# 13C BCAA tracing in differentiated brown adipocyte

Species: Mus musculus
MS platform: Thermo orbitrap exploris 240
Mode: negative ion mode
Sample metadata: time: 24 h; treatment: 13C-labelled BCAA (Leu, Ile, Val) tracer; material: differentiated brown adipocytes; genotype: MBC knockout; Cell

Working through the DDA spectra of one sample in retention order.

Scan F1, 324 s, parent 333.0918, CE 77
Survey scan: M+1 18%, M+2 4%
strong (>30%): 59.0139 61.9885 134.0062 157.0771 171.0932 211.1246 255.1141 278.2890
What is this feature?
Ion formula probably C16H17N2O4S-. Likely class: Carboxylic acids and derivatives.
Assigned peaks: 255.1141 C15H15N2O2- (loss of CH2O2S); 211.1246 C14H15N2- (loss of C2H2O4S); 171.0932 C11H11N2- (loss of C5H6O4S); 157.0771 C10H9N2- (loss of C6H8O4S); 134.0062 C7H4NS- (loss of C9H13NO4); 59.0139 C2H3O2-

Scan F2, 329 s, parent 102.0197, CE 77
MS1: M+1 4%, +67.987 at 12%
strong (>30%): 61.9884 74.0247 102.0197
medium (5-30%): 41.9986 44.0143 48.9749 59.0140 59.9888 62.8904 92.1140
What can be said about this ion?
Ion formula C3H4NO3-; adduct and structure open.
Assigned peaks: 102.0197 C3H4NO3- precursor; 74.0247 C2H4NO2- (loss of CO); 59.0140 C2H3O2- (loss of HNCO); 44.0143 CH2NO- (loss of C2H2O2); 41.9986 CNO- (loss of C2H4O2)

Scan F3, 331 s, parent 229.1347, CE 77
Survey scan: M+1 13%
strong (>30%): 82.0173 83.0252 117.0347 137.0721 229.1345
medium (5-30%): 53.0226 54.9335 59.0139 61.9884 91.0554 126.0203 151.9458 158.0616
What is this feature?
Ion formula C14H17N2O-; adduct and structure open.
Assigned peaks: 229.1345 C14H17N2O- precursor; 158.0616 C10H8NO- (loss of C4H9N); 137.0721 C7H9N2O- (loss of C7H8); 117.0347 C8H5O- (loss of C6H12N2); 91.0554 C7H7- (loss of C7H10N2O); 83.0252 C3H3N2O- (loss of C11H14); 82.0173 C3H2N2O-•

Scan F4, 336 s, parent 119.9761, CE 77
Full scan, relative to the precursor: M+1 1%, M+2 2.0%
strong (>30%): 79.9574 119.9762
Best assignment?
Likely formula C2H3NO3S ([M-H]-, ion C2H2NO3S-).
Structure candidates for C2H3NO3S [M-H]-, most likely first: 0.44 cyanomethanesulfonic acid, N#CCS(=O)(=O)O; 0.03 1H-azirine-2-sulfonic acid, O=S(=O)(O)C1=CN1; 0.53 not listed

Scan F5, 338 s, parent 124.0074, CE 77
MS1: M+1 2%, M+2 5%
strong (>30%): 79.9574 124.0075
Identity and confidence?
Taurine, NCCS(=O)(=O)O; C2H7NO3S, [M-H]-. No standard was run. Likely class: Organic sulfonic acids and derivatives.
Structure candidates for C2H7NO3S [M-H]-, most likely first: 0.97 Taurine, NCCS(=O)(=O)O; 0.03 not listed
